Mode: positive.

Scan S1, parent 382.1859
**+++, > 30 %** 301.1447 [C18H21O4+ (loss of CH7NO3)] / 301.1808 / 319.1553 [C18H23O5+ (loss of CH5NO2)] / 329.1393 [C19H21O5+ (loss of 2 H2O + NH3)] / 329.1762 / 347.1497 [C19H23O6+ (loss of H2O + NH3)] / 347.1870 / 365.1603 [C19H25O7+ (loss of NH3)] / 365.1982
**++, 5–30 %** 95.0856 [C7H11+] / 119.0856 [C9H11+] / 171.1169 [C13H15+] / 199.1118 [C14H15O+ (loss of C5H13NO6)] / 213.1277 [C15H17O+ (loss of C4H11NO6)] / 217.1225 [C14H17O2+ (loss of C5H11NO5)] / 227.1429 [C16H19O+ (loss of C3H9NO6)] / 231.1381 [C15H19O2+ (loss of C4H9NO5)] / 241.1228 [C16H17O2+ (loss of C3H11NO5)] / 245.1547 [C16H21O2+ (loss of C3H7NO5)] / 255.1391 [C17H19O2+ (loss of C2H9NO5)] / 259.1340 [C16H19O3+ (loss of C3H9NO4)] / 259.1703 [C17H23O2+ (loss of C2H5NO5)] / 269.1186 / 269.1547 [C18H21O2+ (loss of CH7NO5)] / 273.1497 [C17H21O3+ (loss of C2H7NO4)] / 283.1343 / 283.1704 / 287.1290 [C17H19O4+ (loss of C2H9NO3)] / 287.1652 [C18H23O3+ (loss of CH5NO4)] / 291.1603 [C17H23O4+ (loss of C2H5NO3)] / 305.1396 [C17H21O5+ (loss of C2H7NO2)] / 305.1760 [C18H25O4+ (loss of CH3NO3)] / 311.1654 / 319.1915 / 333.1345 [C18H21O6+ (loss of CH7NO)] / 382.1869 [C19H28NO7+ precursor]
Assignment: Ion C19H28NO7+, likely [M+NH4]+ of C19H24O7; structure open. Confidence 0.95. RT = 6.8 min

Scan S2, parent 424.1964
**+++, > 30 %** 315.1596 [C19H23O4+ (loss of C2H7NO4)] / 325.1804 / 329.1388 [C19H21O5+ (loss of C2H9NO3)] / 343.1542 [C20H23O5+ (loss of CH7NO3)] / 343.1913 / 361.1650 [C20H25O6+ (loss of CH5NO2)] / 371.1482 / 371.1866 / 389.1593 [C21H25O7+ (loss of H2O + NH3)] / 389.1981 / 407.1704 [C21H27O8+ (loss of NH3)]
**++, 5–30 %** 99.0442 [C5H7O2+] / 107.0857 [C8H11+] / 119.0857 [C9H11+] / 145.1013 [C11H13+] / 159.1170 [C12H15+] / 173.0963 [C12H13O+] / 241.1229 [C16H17O2+ (loss of C5H13NO6)] / 255.1386 [C17H19O2+ (loss of C4H11NO6)] / 269.1176 / 269.1541 [C18H21O2+ (loss of C3H9NO6)] / 283.1334 [C18H19O3+ (loss of C3H11NO5)] / 283.1694 [C19H23O2+ (loss of C2H7NO6)] / 297.1489 [C19H21O3+ (loss of C2H9NO5)] / 301.1443 [C18H21O4+ (loss of C3H9NO4)] / 311.1282 [C19H19O4+ (loss of C2H11NO4)] / 311.1647 [C20H23O3+ (loss of CH7NO5)] / 325.1437 [C20H21O4+ (loss of CH9NO4)] / 329.1757 [C20H25O4+ (loss of CH5NO4)] / 347.1494 [C19H23O6+ (loss of C2H7NO2)] / 353.1753 / 357.1332 [C20H21O6+ (loss of CH9NO2)] / 361.2027 / 375.1441 [C20H23O7+ (loss of CH7NO)] / 407.2093 / 424.1918
Assignment: Ion C21H30NO8+, likely [M+NH4]+ of C21H26O8; structure open. Confidence 0.93. RT = 6.8 min

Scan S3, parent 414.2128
**+++, > 30 %** 301.1437 [C18H21O4+ (loss of C2H11NO4)] / 315.1592 [C19H23O4+ (loss of CH9NO4)] / 319.1542 [C18H23O5+ (loss of C2H9NO3)] / 333.1700 [C19H25O5+ (loss of CH7NO3)] / 347.1492 [C19H23O6+ (loss of CH9NO2)] / 351.1809 [C19H27O6+ (loss of CH5NO2)] / 361.1647 [C20H25O6+ (loss of 2 H2O + NH3)] / 365.1600 [C19H25O7+ (loss of CH7NO)] / 379.1752 [C20H27O7+ (loss of H2O + NH3)] / 397.1863 [C20H29O8+ (loss of NH3)]
**++, 5–30 %** 109.0650 [C7H9O+] / 119.0856 [C9H11+] / 123.0805 [C8H11O+] / 133.1013 [C10H13+] / 161.0963 [C11H13O+] / 173.0961 [C12H13O+] / 203.1067 [C13H15O2+] / 231.1380 [C15H19O2+ (loss of C5H13NO6)] / 241.1231 / 245.1173 / 255.1384 [C17H19O2+ (loss of C3H13NO6)] / 259.1332 / 273.1488 [C17H21O3+ (loss of C3H11NO5)] / 283.1331 [C18H19O3+ (loss of C2H13NO5)] / 287.1280 [C17H19O4+ (loss of C3H13NO4)] / 287.1644 [C18H23O3+ (loss of C2H9NO5)] / 291.1596 [C17H23O4+ (loss of C3H9NO4)] / 305.1386 [C17H21O5+ (loss of C3H11NO3)] / 305.1750 [C18H25O4+ (loss of C2H7NO4)] / 329.1385 [C19H21O5+ (loss of CH11NO3)] / 333.1330 [C18H21O6+ (loss of C2H11NO2)] / 337.1651 [C18H25O6+ (loss of C2H7NO2)] / 343.1539 [C20H23O5+ (loss of H9NO3)] / 351.1435 [C18H23O7+ (loss of C2H9NO)] / 361.2023 / 379.1368
Assignment: Ion C20H32NO8+, likely [M+NH4]+ of C20H28O8; structure open. Confidence 0.95. RT = 6.9 min

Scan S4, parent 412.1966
**+++, > 30 %** 317.1385 [C18H21O5+ (loss of C2H9NO3)] / 331.1541 [C19H23O5+ (loss of CH7NO3)] / 349.1647 [C19H25O6+ (loss of CH5NO2)] / 359.1486 [C20H23O6+ (loss of 2 H2O + NH3)] / 359.1862 / 363.1438 [C19H23O7+ (loss of CH7NO)] / 377.1592 [C20H25O7+ (loss of H2O + NH3)] / 377.1977 / 395.1700 [C20H27O8+ (loss of NH3)]
**++, 5–30 %** 95.0492 [C6H7O+] / 119.0856 [C9H11+] / 171.1168 [C13H15+] / 215.1072 [C14H15O2+ (loss of C6H15NO6)] / 229.1225 [C15H17O2+ (loss of C5H13NO6)] / 243.1380 [C16H19O2+ (loss of C4H11NO6)] / 253.1234 [C17H17O2+ (loss of C3H13NO6)] / 257.1175 / 257.1537 [C17H21O2+ (loss of C3H9NO6)] / 271.1331 [C17H19O3+ (loss of C3H11NO5)] / 275.1281 [C16H19O4+ (loss of C4H11NO4)] / 285.1487 [C18H21O3+ (loss of C2H9NO5)] / 289.1439 [C17H21O4+ (loss of C3H9NO4)] / 299.1281 [C18H19O4+ (loss of C2H11NO4)] / 299.1644 [C19H23O3+ (loss of CH7NO5)] / 303.1594 [C18H23O4+ (loss of C2H7NO4)] / 313.1433 [C19H21O4+ (loss of CH9NO4)] / 313.1801 / 317.1751 [C19H25O4+ (loss of CH5NO4)] / 327.1596 / 331.1909 / 335.1490 [C18H23O6+ (loss of C2H7NO2)] / 341.1754 / 345.1329 [C19H21O6+ (loss of CH9NO2)] / 345.1705 / 363.1816 / 395.2098
Assignment: Ion C20H30NO8+, likely [M+NH4]+ of C20H26O8; structure open. Confidence 0.99. RT = 6.9 min

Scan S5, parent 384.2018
**+++, > 30 %** 289.1439 [C17H21O4+ (loss of C2H9NO3)] / 303.1595 [C18H23O4+ (loss of CH7NO3)] / 321.1701 [C18H25O5+ (loss of CH5NO2)] / 331.1544 [C19H23O5+ (loss of 2 H2O + NH3)] / 349.1650 [C19H25O6+ (loss of H2O + NH3)] / 367.1758 [C19H27O7+ (loss of NH3)]
**++, 5–30 %** 107.0857 [C8H11+] / 157.1012 [C12H13+] / 171.1169 [C13H15+] / 201.1274 [C14H17O+ (loss of C5H13NO6)] / 203.1070 [C13H15O2+ (loss of C6H15NO5)] / 215.1073 / 229.1227 / 243.1019 / 243.1385 [C16H19O2+ (loss of C3H11NO5)] / 247.1336 [C15H19O3+ (loss of C4H11NO4)] / 257.1177 [C16H17O3+ (loss of C3H13NO4)] / 257.1541 [C17H21O2+ (loss of C2H9NO5)] / 261.1490 [C16H21O3+ (loss of C3H9NO4)] / 271.0973 [C16H15O4+ (loss of C3H15NO3)] / 271.1333 [C17H19O3+ (loss of C2H11NO4)] / 275.1282 [C16H19O4+ (loss of C3H11NO3)] / 275.1645 [C17H23O3+ (loss of C2H7NO4)] / 285.1490 [C18H21O3+ (loss of CH9NO4)] / 299.1282 [C18H19O4+ (loss of CH11NO3)] / 303.1232 [C17H19O5+ (loss of C2H11NO2)] / 307.1545 [C17H23O5+ (loss of C2H7NO2)] / 313.1439 [C19H21O4+ (loss of H9NO3)] / 317.1389 [C18H21O5+ (loss of CH9NO2)] / 321.1337 [C17H21O6+ (loss of C2H9NO)] / 331.1912 / 335.1125 / 335.1496 [C18H23O6+ (loss of CH7NO)] / 349.1277 / 349.2019 / 367.1376
Assignment: Ion C19H30NO7+, likely [M+NH4]+ of C19H26O7; structure open. Confidence 0.98. RT = 6.8 min

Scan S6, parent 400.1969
**+++, > 30 %** 259.1333 [C16H19O3+ (loss of C3H11NO5)] / 287.1282 [C17H19O4+ (loss of C2H11NO4)] / 301.1439 [C18H21O4+ (loss of CH9NO4)] / 305.1387 [C17H21O5+ (loss of C2H9NO3)] / 319.1544 [C18H23O5+ (loss of CH7NO3)] / 323.1494 [C17H23O6+ (loss of C2H7NO2)] / 333.1333 [C18H21O6+ (loss of CH9NO2)] / 337.1650 [C18H25O6+ (loss of CH5NO2)] / 347.1488 [C19H23O6+ (loss of 2 H2O + NH3)] / 347.1862 / 351.1443 [C18H23O7+ (loss of CH7NO)] / 365.1595 [C19H25O7+ (loss of H2O + NH3)] / 365.1974 / 383.1700 [C19H27O8+ (loss of NH3)]
**++, 5–30 %** 109.0650 [C7H9O+] / 119.0856 [C9H11+] / 133.1012 [C10H13+] / 217.1228 [C14H17O2+ (loss of C5H13NO6)] / 227.1077 / 231.1380 [C15H19O2+ (loss of C4H11NO6)] / 241.1227 [C16H17O2+ (loss of C3H13NO6)] / 245.1175 / 245.1541 [C16H21O2+ (loss of C3H9NO6)] / 273.1126 [C16H17O4+ (loss of C3H13NO4)] / 273.1487 [C17H21O3+ (loss of C2H9NO5)] / 277.1437 [C16H21O4+ (loss of C3H9NO4)] / 287.1645 [C18H23O3+ (loss of CH7NO5)] / 291.1230 [C16H19O5+ (loss of C3H11NO3)] / 291.1595 [C17H23O4+ (loss of C2H7NO4)] / 301.1800 / 305.1748 [C18H25O4+ (loss of CH5NO4)] / 315.1227 [C18H19O5+ (loss of CH11NO3)] / 315.1595 / 319.1909 / 329.1750 / 333.1706
Assignment: Ion C19H30NO8+, likely [M+NH4]+ of C19H26O8; structure open. Confidence 0.96. RT = 6.9 min

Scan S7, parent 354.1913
**+++, > 30 %** 189.1640 [C14H21+ (loss of C4H7NO6)] / 249.1852 [C16H25O2+ (loss of C2H3NO4)] / 273.1486 [C17H21O3+ (loss of CH7NO3)] / 291.1591 [C17H23O4+ (loss of CH5NO2)] / 301.1435 [C18H21O4+ (loss of 2 H2O + NH3)] / 319.1541 [C18H23O5+ (loss of H2O + NH3)] / 319.1906 / 337.1647 [C18H25O6+ (loss of NH3)]
**++, 5–30 %** 81.0701 [C6H9+] / 99.0441 [C5H7O2+] / 107.0856 [C8H11+] / 119.0857 [C9H11+] / 145.1011 [C11H13+] / 157.1013 [C12H13+ (loss of C6H15NO6)] / 159.1170 [C12H15+ (loss of C6H13NO6)] / 171.1170 [C13H15+ (loss of C5H13NO6)] / 185.1327 [C14H17+ (loss of C4H11NO6)] / 213.1276 [C15H17O+ (loss of C3H11NO5)] / 217.1227 [C14H17O2+ (loss of C4H11NO4)] / 227.1434 [C16H19O+ (loss of C2H9NO5)] / 231.1384 [C15H19O2+ (loss of C3H9NO4)] / 231.1743 [C16H23O+ (loss of C2H5NO5)] / 241.1225 [C16H17O2+ (loss of C2H11NO4)] / 245.1537 [C16H21O2+ (loss of C2H7NO4)] / 255.1381 [C17H19O2+ (loss of CH9NO4)] / 259.1330 [C16H19O3+ (loss of C2H9NO3)] / 273.1841 / 277.1434 [C16H21O4+ (loss of C2H7NO2)] / 287.1280 [C17H19O4+ (loss of CH9NO2)] / 291.1234 [C16H19O5+ (loss of C2H9NO)] / 301.1798 / 305.1385 [C17H21O5+ (loss of CH7NO)] / 319.1182 / 337.1282 / 337.2009 / 354.1913 [C18H28NO6+ precursor]
Assignment: Ion C18H28NO6+, likely [M+NH4]+ of C18H24O6; structure open. Confidence 0.97. RT = 6.8 min

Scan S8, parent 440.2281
**+++, > 30 %** 299.1647 [C19H23O3+ (loss of C3H11NO5)] / 327.1598 [C20H23O4+ (loss of C2H11NO4)] / 341.1756 [C21H25O4+ (loss of CH9NO4)] / 345.1708 [C20H25O5+ (loss of C2H9NO3)] / 359.1863 [C21H27O5+ (loss of CH7NO3)] / 377.1595 [C20H25O7+ (loss of C2H9NO)] / 377.1976 / 387.1809 [C22H27O6+ (loss of 2 H2O + NH3)] / 405.1531 / 405.1922 [C22H29O7+ (loss of H2O + NH3)] / 423.1640 / 423.2046
**++, 5–30 %** 107.0857 [C8H11+] / 109.0649 [C7H9O+] / 119.0858 [C9H11+] / 133.1013 [C10H13+] / 137.0599 [C8H9O2+] / 173.0961 [C12H13O+] / 215.1074 [C14H15O2+] / 229.1226 [C15H17O2+] / 271.1335 / 281.1542 [C19H21O2+ (loss of C3H13NO6)] / 285.1489 / 313.1441 [C19H21O4+ (loss of C3H13NO4)] / 313.1807 [C20H25O3+ (loss of C2H9NO5)] / 317.1755 [C19H25O4+ (loss of C3H9NO4)] / 331.1546 [C19H23O5+ (loss of C3H11NO3)] / 331.1915 [C20H27O4+ (loss of C2H7NO4)] / 345.1335 [C19H21O6+ (loss of C3H13NO2)] / 359.1488 [C20H23O6+ (loss of C2H11NO2)] / 363.1441 [C19H23O7+ (loss of C3H11NO)] / 363.1817 [C20H27O6+ (loss of C2H7NO2)] / 369.1700 [C22H25O5+ (loss of H9NO3)] / 373.1658 [C21H25O6+ (loss of CH9NO2)] / 391.1386 / 391.1768
Assignment: Ion C22H34NO8+, likely [M+NH4]+ of C22H30O8; structure open. Confidence 0.98. RT = 6.8 min

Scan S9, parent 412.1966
**+++, > 30 %** 317.1385 [C18H21O5+ (loss of C2H9NO3)] / 331.1543 [C19H23O5+ (loss of CH7NO3)] / 349.1649 [C19H25O6+ (loss of CH5NO2)] / 359.1488 [C20H23O6+ (loss of 2 H2O + NH3)] / 359.1865 / 377.1594 [C20H25O7+ (loss of H2O + NH3)] / 377.1980 / 395.1703 [C20H27O8+ (loss of NH3)]
**++, 5–30 %** 99.0442 [C5H7O2+] / 107.0856 [C8H11+] / 135.0805 [C9H11O+] / 215.1072 [C14H15O2+ (loss of C6H15NO6)] / 225.1283 [C16H17O+ (loss of C4H13NO7)] / 229.1225 [C15H17O2+ (loss of C5H13NO6)] / 243.1382 [C16H19O2+ (loss of C4H11NO6)] / 253.1233 [C17H17O2+ (loss of C3H13NO6)] / 257.1175 / 257.1538 [C17H21O2+ (loss of C3H9NO6)] / 271.1332 [C17H19O3+ (loss of C3H11NO5)] / 271.1692 [C18H23O2+ (loss of C2H7NO6)] / 275.1280 [C16H19O4+ (loss of C4H11NO4)] / 285.1489 [C18H21O3+ (loss of C2H9NO5)] / 289.1437 [C17H21O4+ (loss of C3H9NO4)] / 299.1283 [C18H19O4+ (loss of C2H11NO4)] / 299.1646 [C19H23O3+ (loss of CH7NO5)] / 303.1594 [C18H23O4+ (loss of C2H7NO4)] / 313.1435 [C19H21O4+ (loss of CH9NO4)] / 313.1801 / 317.1754 [C19H25O4+ (loss of CH5NO4)] / 331.1910 / 335.1492 [C18H23O6+ (loss of C2H7NO2)] / 341.1752 / 345.1333 [C19H21O6+ (loss of CH9NO2)] / 345.1710 / 363.1440 [C19H23O7+ (loss of CH7NO)] / 395.2092
Assignment: Ion C20H30NO8+, likely [M+NH4]+ of C20H26O8; structure open. Confidence 0.99. RT = 6.8 min

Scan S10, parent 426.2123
**+++, > 30 %** 313.1438 [C19H21O4+ (loss of C2H11NO4)] / 327.1594 [C20H23O4+ (loss of CH9NO4)] / 331.1544 [C19H23O5+ (loss of C2H9NO3)] / 345.1702 [C20H25O5+ (loss of CH7NO3)] / 359.1494 [C20H23O6+ (loss of CH9NO2)] / 363.1809 [C20H27O6+ (loss of CH5NO2)] / 373.1645 [C21H25O6+ (loss of 2 H2O + NH3)] / 377.1609 [C20H25O7+ (loss of CH7NO)] / 391.1755 [C21H27O7+ (loss of H2O + NH3)] / 409.1865 [C21H29O8+ (loss of NH3)]
**++, 5–30 %** 107.0857 [C8H11+] / 109.0649 [C7H9O+] / 119.0856 [C9H11+] / 133.1013 [C10H13+] / 215.1071 [C14H15O2+] / 229.1225 [C15H17O2+ (loss of C6H15NO6)] / 243.1385 [C16H19O2+ (loss of C5H13NO6)] / 257.1540 [C17H21O2+ (loss of C4H11NO6)] / 267.1384 [C18H19O2+ (loss of C3H13NO6)] / 271.1333 / 285.1491 [C18H21O3+ (loss of C3H11NO5)] / 299.1282 [C18H19O4+ (loss of C3H13NO4)] / 299.1645 [C19H23O3+ (loss of C2H9NO5)] / 303.1596 [C18H23O4+ (loss of C3H9NO4)] / 317.1385 [C18H21O5+ (loss of C3H11NO3)] / 317.1752 [C19H25O4+ (loss of C2H7NO4)] / 327.1964 / 341.1387 [C20H21O5+ (loss of CH11NO3)] / 345.2074 / 349.1653 [C19H25O6+ (loss of C2H7NO2)] / 355.1541 [C21H23O5+ (loss of H9NO3)] / 355.1915 / 363.1427 / 373.2029 / 391.1359 / 391.2138
Assignment: Ion C21H32NO8+, likely [M+NH4]+ of C21H28O8; structure open. Confidence 0.97. RT = 6.8 min

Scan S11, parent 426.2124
**+++, > 30 %** 285.1489 [C18H21O3+ (loss of C3H11NO5)] / 313.1439 [C19H21O4+ (loss of C2H11NO4)] / 327.1595 [C20H23O4+ (loss of CH9NO4)] / 331.1544 [C19H23O5+ (loss of C2H9NO3)] / 345.1702 [C20H25O5+ (loss of CH7NO3)] / 359.1496 [C20H23O6+ (loss of CH9NO2)] / 363.1808 [C20H27O6+ (loss of CH5NO2)] / 373.1646 [C21H25O6+ (loss of 2 H2O + NH3)] / 377.1600 [C20H25O7+ (loss of CH7NO)] / 391.1757 [C21H27O7+ (loss of H2O + NH3)] / 409.1864 [C21H29O8+ (loss of NH3)]
**++, 5–30 %** 107.0856 [C8H11+] / 133.1012 [C10H13+] / 157.1012 [C12H13+] / 161.0963 [C11H13O+] / 171.1170 [C13H15+] / 173.0961 [C12H13O+] / 243.1386 [C16H19O2+ (loss of C5H13NO6)] / 253.1232 / 257.1541 [C17H21O2+ (loss of C4H11NO6)] / 267.1384 [C18H19O2+ (loss of C3H13NO6)] / 271.1333 / 299.1284 [C18H19O4+ (loss of C3H13NO4)] / 299.1646 [C19H23O3+ (loss of C2H9NO5)] / 303.1598 [C18H23O4+ (loss of C3H9NO4)] / 317.1386 [C18H21O5+ (loss of C3H11NO3)] / 317.1754 [C19H25O4+ (loss of C2H7NO4)] / 341.1388 [C20H21O5+ (loss of CH11NO3)] / 345.2074 / 349.1652 [C19H25O6+ (loss of C2H7NO2)] / 355.1541 [C21H23O5+ (loss of H9NO3)] / 355.1917 / 363.1429 / 373.2029 / 391.2136 / 426.2174 [C21H32NO8+ precursor]
Assignment: Ion C21H32NO8+, likely [M+NH4]+ of C21H28O8; structure open. Confidence 0.98. RT = 6.9 min

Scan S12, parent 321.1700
**+++, > 30 %** 133.1014 [C10H13+ (loss of C8H12O5)] / 143.0858 [C11H11+ (loss of C7H14O5)] / 145.1013 [C11H13+ (loss of C7H12O5)] / 159.1171 [C12H15+ (loss of C6H10O5)] / 161.0963 [C11H13O+ (loss of C7H12O4)] / 229.1225 [C15H17O2+ (loss of C3H8O3)] / 243.1384 [C16H19O2+ (loss of C2H6O3)] / 257.1540 [C17H21O2+ (loss of CH2O2 + H2O)] / 261.1491 [C16H21O3+ (loss of C2H4O2)] / 275.1645 [C17H23O3+ (loss of CH2O2)] / 285.1490 [C18H21O3+ (loss of 2 H2O)] / 303.1596 [C18H23O4+ (loss of H2O)] / 321.1706 [C18H25O5+ precursor]
**++, 5–30 %** 81.0701 [C6H9+] / 93.0701 [C7H9+] / 95.0856 [C7H11+] / 105.0700 [C8H9+] / 107.0856 [C8H11+] / 109.0650 [C7H9O+] / 119.0858 [C9H11+] / 121.1013 [C9H13+] / 135.0805 [C9H11O+ (loss of C9H14O4)] / 157.1014 [C12H13+ (loss of C6H12O5)] / 159.0807 [C11H11O+ (loss of C7H14O4)] / 171.1171 [C13H15+ (loss of C5H10O5)] / 173.0965 [C12H13O+ (loss of C6H12O4)] / 173.1328 [C13H17+ (loss of C5H8O5)] / 175.1119 [C12H15O+ (loss of C6H10O4)] / 187.1120 [C13H15O+ (loss of C5H10O4)] / 197.1326 [C15H17+ (loss of C3H8O5)] / 201.0912 [C13H13O2+ (loss of C5H12O3)] / 201.1276 [C14H17O+ (loss of C4H8O4)] / 215.1075 [C14H15O2+ (loss of C4H10O3)] / 215.1434 [C15H19O+ (loss of C3H6O4)] / 229.1585 [C16H21O+ (loss of C2H4O4)] / 303.1234
Assignment: The ion is C18H25O5+. Confidence 1.00. RT = 6.8 min

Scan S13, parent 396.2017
**+++, > 30 %** 315.1595 [C19H23O4+ (loss of CH7NO3)] / 333.1702 [C19H25O5+ (loss of CH5NO2)] / 343.1543 [C20H23O5+ (loss of 2 H2O + NH3)] / 361.1650 [C20H25O6+ (loss of H2O + NH3)] / 379.1757 [C20H27O7+ (loss of NH3)]
**++, 5–30 %** 107.0857 [C8H11+] / 109.0649 [C7H9O+] / 119.0856 [C9H11+] / 157.1013 [C12H13+] / 171.1168 [C13H15+] / 213.1276 [C15H17O+ (loss of C5H13NO6)] / 227.1432 [C16H19O+ (loss of C4H11NO6)] / 229.1227 [C15H17O2+ (loss of C5H13NO5)] / 241.1228 / 255.1384 [C17H19O2+ (loss of C3H11NO5)] / 257.1537 [C17H21O2+ (loss of C3H9NO5)] / 259.1333 [C16H19O3+ (loss of C4H11NO4)] / 269.1539 [C18H21O2+ (loss of C2H9NO5)] / 271.1696 [C18H23O2+ (loss of C2H7NO5)] / 273.1489 [C17H21O3+ (loss of C3H9NO4)] / 283.1333 [C18H19O3+ (loss of C2H11NO4)] / 287.1285 [C17H19O4+ (loss of C3H11NO3)] / 287.1646 [C18H23O3+ (loss of C2H7NO4)] / 297.1488 [C19H21O3+ (loss of CH9NO4)] / 301.1440 [C18H21O4+ (loss of C2H9NO3)] / 315.1958 / 319.1544 [C18H23O5+ (loss of C2H7NO2)] / 325.1439 [C20H21O4+ (loss of H9NO3)] / 329.1385 [C19H21O5+ (loss of CH9NO2)] / 333.1330 [C18H21O6+ (loss of C2H9NO)] / 343.1914 / 347.1497 [C19H23O6+ (loss of CH7NO)] / 361.1278 / 361.2027 / 379.1366 / 396.2036 [C20H30NO7+ precursor]
Assignment: Ion C20H30NO7+, likely [M+NH4]+ of C20H26O7; structure open. Confidence 0.98. RT = 6.9 min

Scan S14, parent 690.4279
**+++, > 30 %** 89.0599 [C4H9O2+] / 99.0442 [C5H7O2+] / 133.0861 [C6H13O3+]
**++, 5–30 %** 81.0701 [C6H9+] / 87.0442 [C4H7O2+] / 99.0806 [C6H11O+] / 117.0548 [C5H9O3+] / 177.1124 [C8H17O4+] / 673.4020 [C31H61O15+ (loss of NH3)]
**+, ≤ 5 %** 143.0703 / 143.1069 [C8H15O2+] / 161.0810
Assignment: Ion C31H64NO15+, likely [M+NH4]+ of C31H60O15; structure open. Likely class: Organooxygen compounds. Confidence 0.99. RT = 6.9 min.
Candidates for C31H60O15 [M+NH4]+, with the chance of each: C#CCOCCOCCOCCOCCOCCOCCOCCOCCOCCOCCOCCOCCOCCOCCO (0.19); C=CC(=O)OCCOCCOCCOCCOCCOCCOCCOCCOCCOCCOCCOCCOCCOCC (0.06); none of these (0.75)

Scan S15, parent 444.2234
**+++, > 30 %** 95.0493 [C6H7O+] / 99.0443 [C5H7O2+] / 107.0857 [C8H11+] / 109.0650 [C7H9O+] / 117.0548 [C5H9O3+] / 123.0805 [C8H11O+] / 133.1014 [C10H13+] / 135.0807 [C9H11O+] / 155.0706 [C8H11O3+] / 161.0963 [C11H13O+] / 165.0914 [C10H13O2+] / 203.1069 [C13H15O2+] / 215.1074 [C14H15O2+] / 231.1385 [C15H19O2+] / 271.1333 / 285.1492 [C18H21O3+ (loss of C3H13NO6)] / 289.1442 / 299.1283 [C18H19O4+ (loss of C3H15NO5)] / 303.1596 [C18H23O4+ (loss of C3H11NO5)] / 313.1436 [C19H21O4+ (loss of C2H13NO5)] / 317.1387 [C18H21O5+ (loss of C3H13NO4)] / 331.1547 [C19H23O5+ (loss of C2H11NO4)] / 335.1493 [C18H23O6+ (loss of C3H11NO3)] / 345.1705 [C20H25O5+ (loss of CH9NO4)] / 349.1280 [C18H21O7+ (loss of C3H13NO2)] / 349.1655 [C19H25O6+ (loss of C2H9NO3)] / 359.1494 [C20H23O6+ (loss of CH11NO3)] / 363.1436 [C19H23O7+ (loss of C2H11NO2)] / 363.1812 [C20H27O6+ (loss of CH7NO3)] / 367.1761 [C19H27O7+ (loss of C2H7NO2)] / 377.1603 [C20H25O7+ (loss of CH9NO2)] / 381.1921 [C20H29O7+ (loss of CH5NO2)] / 391.1755 [C21H27O7+ (loss of 2 H2O + NH3)] / 395.1743 / 409.1469 / 409.1866 [C21H29O8+ (loss of H2O + NH3)]
Assignment: Ion C21H34NO9+, likely [M+NH4]+ of C21H30O9; structure open. Confidence 0.97. RT = 6.8 min

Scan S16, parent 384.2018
**+++, > 30 %** 289.1439 [C17H21O4+ (loss of C2H9NO3)] / 303.1594 [C18H23O4+ (loss of CH7NO3)] / 321.1700 [C18H25O5+ (loss of CH5NO2)] / 331.1541 [C19H23O5+ (loss of 2 H2O + NH3)] / 331.1913 / 335.1495 [C18H23O6+ (loss of CH7NO)] / 349.1648 [C19H25O6+ (loss of H2O + NH3)] / 349.2021 / 367.1757 [C19H27O7+ (loss of NH3)]
**++, 5–30 %** 107.0856 [C8H11+] / 114.0915 / 119.0856 [C9H11+] / 133.1014 [C10H13+] / 159.1170 [C12H15+] / 170.1541 [C10H20NO+] / 187.1118 [C13H15O+ (loss of C6H15NO6)] / 201.1275 [C14H17O+ (loss of C5H13NO6)] / 229.1226 / 243.1381 [C16H19O2+ (loss of C3H11NO5)] / 247.1335 [C15H19O3+ (loss of C4H11NO4)] / 257.1539 [C17H21O2+ (loss of C2H9NO5)] / 261.1488 [C16H21O3+ (loss of C3H9NO4)] / 271.1333 [C17H19O3+ (loss of C2H11NO4)] / 275.1281 [C16H19O4+ (loss of C3H11NO3)] / 275.1644 [C17H23O3+ (loss of C2H7NO4)] / 285.1490 [C18H21O3+ (loss of CH9NO4)] / 285.1854 / 299.1282 [C18H19O4+ (loss of CH11NO3)] / 303.1958 / 307.1543 [C17H23O5+ (loss of C2H7NO2)] / 313.1434 [C19H21O4+ (loss of H9NO3)] / 313.1800 / 317.1387 [C18H21O5+ (loss of CH9NO2)] / 321.1335 [C17H21O6+ (loss of C2H9NO)] / 349.1275 / 367.1374
Assignment: The ion is C19H30NO7+. Confidence 1.00. RT = 6.9 min

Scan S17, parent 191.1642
**+++, > 30 %** 117.0911 [C6H13O2+ (loss of C4H10O)]
**++, 5–30 %** 75.0444 [C3H7O2+ (loss of C7H16O)] / 81.0703 [C6H9+ (loss of C4H14O3)] / 91.0544 / 99.0807 [C6H11O+ (loss of C4H12O2)] / 105.0699 / 107.0856 [C8H11+ (loss of C2H12O3)] / 115.1119 [C7H15O+ (loss of C3H8O2)] / 117.0699 / 119.0857 / 121.1012 [C9H13+ (loss of CH10O3)] / 131.0856 / 133.1012 / 135.0806 / 145.1013 / 149.0964 / 163.0756 / 163.1118 / 173.0961 / 173.1326
**+, ≤ 5 %** 93.0700 [C7H9+ (loss of C3H14O3)] / 95.0489 / 101.0962 [C6H13O+ (loss of C4H10O2)] / 109.0645 / 121.0645 / 135.1166 / 145.0652 / 147.1168 / 149.0595 / 161.0957 / 191.1633 [C10H23O3+ precursor]
Assignment: Ion C10H23O3+, likely [M+H]+ of C10H22O3; structure open. Confidence 0.94. RT = 6.9 min

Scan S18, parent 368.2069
**+++, > 30 %** 287.1644 [C18H23O3+ (loss of CH7NO3)] / 305.1751 [C18H25O4+ (loss of CH5NO2)] / 315.1594 [C19H23O4+ (loss of 2 H2O + NH3)] / 333.1329 / 333.1700 [C19H25O5+ (loss of H2O + NH3)] / 351.1436 / 351.1809 [C19H27O6+ (loss of NH3)]
**++, 5–30 %** 107.0856 [C8H11+] / 119.0856 [C9H11+] / 133.1012 [C10H13+] / 145.1014 [C11H13+] / 157.1015 [C12H13+] / 159.1170 [C12H15+] / 171.1169 [C13H15+ (loss of C6H15NO6)] / 203.1068 [C13H15O2+ (loss of C6H15NO4)] / 217.1226 [C14H17O2+ (loss of C5H13NO4)] / 227.1431 [C16H19O+ (loss of C3H11NO5)] / 231.1380 [C15H19O2+ (loss of C4H11NO4)] / 241.1589 [C17H21O+ (loss of C2H9NO5)] / 245.1176 / 245.1539 [C16H21O2+ (loss of C3H9NO4)] / 255.1383 [C17H19O2+ (loss of C2H11NO4)] / 259.1334 [C16H19O3+ (loss of C3H11NO3)] / 259.1696 [C17H23O2+ (loss of C2H7NO4)] / 269.1538 [C18H21O2+ (loss of CH9NO4)] / 273.1489 [C17H21O3+ (loss of C2H9NO3)] / 287.1285 [C17H19O4+ (loss of C2H11NO2)] / 291.1230 [C16H19O5+ (loss of C3H11NO)] / 291.1595 [C17H23O4+ (loss of C2H7NO2)] / 297.1488 [C19H21O3+ (loss of H9NO3)] / 301.1441 [C18H21O4+ (loss of CH9NO2)] / 305.1385 [C17H21O5+ (loss of C2H9NO)] / 315.1960 / 319.1544 [C18H23O5+ (loss of CH7NO)] / 333.2062 / 368.2090 [C19H30NO6+ precursor]
Assignment: Ion C19H30NO6+, likely [M+NH4]+ of C19H26O6; structure open. Confidence 0.99. RT = 6.9 min

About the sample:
Source given for the study: environmental samples
MS platform: Q Exactive
Study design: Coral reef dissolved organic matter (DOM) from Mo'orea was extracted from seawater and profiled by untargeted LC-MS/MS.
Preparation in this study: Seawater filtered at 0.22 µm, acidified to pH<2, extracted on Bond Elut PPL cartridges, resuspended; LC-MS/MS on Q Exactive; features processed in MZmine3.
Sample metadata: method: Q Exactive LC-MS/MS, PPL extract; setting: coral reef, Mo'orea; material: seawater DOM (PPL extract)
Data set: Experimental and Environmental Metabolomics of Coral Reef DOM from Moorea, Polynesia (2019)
